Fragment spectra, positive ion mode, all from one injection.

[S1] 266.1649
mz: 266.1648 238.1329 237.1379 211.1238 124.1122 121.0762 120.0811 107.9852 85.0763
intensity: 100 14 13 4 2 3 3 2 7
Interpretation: Composition C17H20N3+; not identified further. Confidence 0.99. RT = 362 s.
Fragment ions: 85.0763 = C4H9N2+ (loss of C13H11N); 120.0811 = C8H10N+ (loss of C9H10N2); 121.0762 = C7H9N2+ (loss of C10H11N); 124.1122 = C8H14N+ (loss of C9H6N2); 211.1238 = C14H15N2+ (loss of C3H5N); 237.1379 = C16H17N2+ (loss of CH3N); 238.1329 = C15H16N3+ (loss of C2H4); 266.1648 = C17H20N3+ (precursor)

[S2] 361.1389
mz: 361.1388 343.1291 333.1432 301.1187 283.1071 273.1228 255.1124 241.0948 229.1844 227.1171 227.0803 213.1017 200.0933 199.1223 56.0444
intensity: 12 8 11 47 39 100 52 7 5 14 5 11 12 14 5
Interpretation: Likely formula C18H20N2O6 ([M+H]+, ion C18H21N2O6+). Confidence 0.95. RT = 388 s.
Fragment ions: 199.1223 = C13H15N2+ (loss of C5H6O6); 213.1017 = C13H13N2O+ (loss of C5H8O5); 227.1171 = C14H15N2O+ (loss of C4H6O5); 255.1124 = C15H15N2O2+ (loss of C3H6O4); 273.1228 = C15H17N2O3+ (loss of C3H4O3); 283.1071 = C16H15N2O3+ (loss of C2H6O3); 301.1187 = C16H17N2O4+ (loss of C2H4O2); 343.1291 = C18H19N2O5+ (loss of H2O); 361.1388 = C18H21N2O6+ (precursor)
Possible structures for C18H20N2O6 [M+H]+ (probability): CC1=C(CCC(=O)O)C(=Cc2[nH]c(C=O)c(C)c2CCC(=O)O)NC1=O (in silico) 0.09; Cc1c(-c2[nH]c(C=O)c(CCC(=O)O)c2C)[nH]c(C=O)c1CCC(=O)O (in silico) 0.03; Cc1c(C=O)[nH]c(-c2[nH]c(C=O)c(C)c2CCC(=O)O)c1CCC(=O)O (in silico) 0.03; other 0.85

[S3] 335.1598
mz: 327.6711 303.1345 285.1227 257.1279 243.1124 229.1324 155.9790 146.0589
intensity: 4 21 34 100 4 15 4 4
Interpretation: Likely formula C17H22N2O5 ([M+H]+, ion C17H23N2O5+). Confidence 0.91. RT = 410 s.
Fragment ions: 243.1124 = C14H15N2O2+ (loss of C3H8O3); 257.1279 = C15H17N2O2+ (loss of C2H6O3); 285.1227 = C16H17N2O3+ (loss of CH6O2); 303.1345 = C16H19N2O4+ (loss of CH4O)

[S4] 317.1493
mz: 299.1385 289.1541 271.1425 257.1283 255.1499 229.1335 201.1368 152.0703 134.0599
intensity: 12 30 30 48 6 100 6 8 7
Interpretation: Likely formula C17H20N2O4 ([M+H]+, ion C17H21N2O4+). Likely class: Tetrapyrroles and derivatives. Confidence 0.86. RT = 433 s.
Fragment ions: 134.0599 = C8H8NO+ (loss of C9H13NO3); 152.0703 = C8H10NO2+ (loss of C9H11NO2); 229.1335 = C14H17N2O+ (loss of C3H4O3); 255.1499 = C16H19N2O+ (loss of CH2O3); 257.1283 = C15H17N2O2+ (loss of C2H4O2); 289.1541 = C16H21N2O3+ (loss of CO); 299.1385 = C17H19N2O3+ (loss of H2O)
Possible structures for C17H20N2O4 [M+H]+ (probability): CCC1=C(C)C(=O)NC1=Cc1[nH]c(C=O)c(CCC(=O)O)c1C (in silico) 0.11; CCC1=C(C)C(=Cc2[nH]c(C=O)c(CCC(=O)O)c2C)NC1=O (in silico) 0.05; other 0.84

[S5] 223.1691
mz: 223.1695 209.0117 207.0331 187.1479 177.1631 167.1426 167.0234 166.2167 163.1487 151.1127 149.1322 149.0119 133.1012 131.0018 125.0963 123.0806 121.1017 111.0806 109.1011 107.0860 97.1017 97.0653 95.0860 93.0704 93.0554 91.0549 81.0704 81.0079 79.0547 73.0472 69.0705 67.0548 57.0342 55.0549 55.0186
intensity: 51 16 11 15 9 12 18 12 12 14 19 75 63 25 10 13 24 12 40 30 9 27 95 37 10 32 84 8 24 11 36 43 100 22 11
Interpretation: Composition C14H23O2+; not identified further. Confidence 0.99. RT = 437 s.
Fragment ions: 55.0186 = C3H3O+ (loss of C11H20O); 55.0549 = C4H7+ (loss of C10H16O2); 57.0342 = C3H5O+ (loss of C11H18O); 67.0548 = C5H7+ (loss of C9H16O2); 69.0705 = C5H9+ (loss of C9H14O2); 79.0547 = C6H7+ (loss of C8H16O2); 81.0704 = C6H9+ (loss of C8H14O2); 91.0549 = C7H7+ (loss of C7H16O2); 93.0704 = C7H9+ (loss of C7H14O2); 95.0860 = C7H11+ (loss of C7H12O2); 97.0653 = C6H9O+ (loss of C8H14O); 97.1017 = C7H13+ (loss of C7H10O2); 107.0860 = C8H11+ (loss of C6H12O2); 109.1011 = C8H13+ (loss of C6H10O2); 111.0806 = C7H11O+ (loss of C7H12O); 121.1017 = C9H13+ (loss of C5H10O2); 123.0806 = C8H11O+ (loss of C6H12O); 125.0963 = C8H13O+ (loss of C6H10O); 133.1012 = C10H13+ (loss of C4H10O2); 149.1322 = C11H17+ (loss of C3H6O2); 151.1127 = C10H15O+ (loss of C4H8O); 163.1487 = C12H19+ (loss of C2H4O2); 167.1426 = C11H19O+ (loss of C3H4O); 177.1631 = C13H21+ (loss of CH2O2); 187.1479 = C14H19+ (loss of 2 H2O); 223.1695 = C14H23O2+ (precursor)

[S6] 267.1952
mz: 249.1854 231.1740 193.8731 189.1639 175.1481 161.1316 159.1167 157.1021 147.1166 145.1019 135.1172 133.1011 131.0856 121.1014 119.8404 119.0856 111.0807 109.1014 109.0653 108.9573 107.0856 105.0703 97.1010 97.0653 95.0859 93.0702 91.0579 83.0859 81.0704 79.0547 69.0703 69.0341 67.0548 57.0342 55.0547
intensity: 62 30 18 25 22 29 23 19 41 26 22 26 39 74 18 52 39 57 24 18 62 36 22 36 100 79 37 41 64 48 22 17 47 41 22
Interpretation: Composition C16H27O3+; not identified further. Confidence 0.99. RT = 457 s.
Fragment ions: 55.0547 = C4H7+; 57.0342 = C3H5O+; 67.0548 = C5H7+; 69.0341 = C4H5O+ (loss of C12H22O2); 69.0703 = C5H9+ (loss of C11H18O3); 79.0547 = C6H7+ (loss of C10H20O3); 81.0704 = C6H9+ (loss of C10H18O3); 83.0859 = C6H11+ (loss of C10H16O3); 93.0702 = C7H9+ (loss of C9H18O3); 95.0859 = C7H11+ (loss of C9H16O3); 97.0653 = C6H9O+ (loss of C10H18O2); 97.1010 = C7H13+ (loss of C9H14O3); 105.0703 = C8H9+ (loss of C8H18O3); 107.0856 = C8H11+ (loss of C8H16O3); 109.0653 = C7H9O+ (loss of C9H18O2); 109.1014 = C8H13+ (loss of C8H14O3); 111.0807 = C7H11O+ (loss of C9H16O2); 119.0856 = C9H11+ (loss of C7H16O3); 121.1014 = C9H13+ (loss of C7H14O3); 131.0856 = C10H11+ (loss of C6H16O3); 133.1011 = C10H13+ (loss of C6H14O3); 135.1172 = C10H15+ (loss of C6H12O3); 145.1019 = C11H13+ (loss of C5H14O3); 147.1166 = C11H15+ (loss of C5H12O3); 161.1316 = C12H17+ (loss of C4H10O3); 175.1481 = C13H19+ (loss of C3H8O3); 189.1639 = C14H21+ (loss of C2H6O3); 231.1740 = C16H23O+ (loss of 2 H2O); 249.1854 = C16H25O2+ (loss of H2O)

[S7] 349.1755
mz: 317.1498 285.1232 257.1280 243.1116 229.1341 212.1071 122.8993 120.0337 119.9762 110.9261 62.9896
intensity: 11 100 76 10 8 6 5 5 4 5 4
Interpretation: Likely formula C18H24N2O5 ([M+H]+, ion C18H25N2O5+). Confidence 0.91. RT = 483 s.
Fragment ions: 212.1071 = C14H14NO+ (loss of C4H11NO4); 229.1341 = C14H17N2O+ (loss of C4H8O4); 257.1280 = C15H17N2O2+ (loss of C3H8O3); 285.1232 = C16H17N2O3+ (loss of C2H8O2); 317.1498 = C17H21N2O4+ (loss of CH4O)

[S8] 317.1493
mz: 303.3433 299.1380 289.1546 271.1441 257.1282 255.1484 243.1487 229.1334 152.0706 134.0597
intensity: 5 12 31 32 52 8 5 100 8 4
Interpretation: Likely formula C17H20N2O4 ([M+H]+, ion C17H21N2O4+). Likely class: Tetrapyrroles and derivatives. Confidence 0.86. RT = 505 s.
Fragment ions: 134.0597 = C8H8NO+ (loss of C9H13NO3); 152.0706 = C8H10NO2+ (loss of C9H11NO2); 229.1334 = C14H17N2O+ (loss of C3H4O3); 243.1487 = C15H19N2O+ (loss of C2H2O3); 255.1484 = C16H19N2O+ (loss of CH2O3); 257.1282 = C15H17N2O2+ (loss of C2H4O2); 271.1441 = C16H19N2O2+ (loss of CH2O2); 289.1546 = C16H21N2O3+ (loss of CO)
Possible structures for C17H20N2O4 [M+H]+ (probability): CCC1=C(C)C(=O)NC1=Cc1[nH]c(C=O)c(CCC(=O)O)c1C (in silico) 0.11; CCC1=C(C)C(=Cc2[nH]c(C=O)c(CCC(=O)O)c2C)NC1=O (in silico) 0.05; other 0.84

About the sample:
Organism: Synechococcus elongatus
MS platform: Q Exactive HF
Study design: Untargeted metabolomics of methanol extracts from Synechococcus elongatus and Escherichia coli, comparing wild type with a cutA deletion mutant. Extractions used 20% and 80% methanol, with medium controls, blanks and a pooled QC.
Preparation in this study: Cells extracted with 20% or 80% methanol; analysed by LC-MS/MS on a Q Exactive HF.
Extract: 20% methanol
Genotype: cutA knockout
Strain: PCC 7942
Data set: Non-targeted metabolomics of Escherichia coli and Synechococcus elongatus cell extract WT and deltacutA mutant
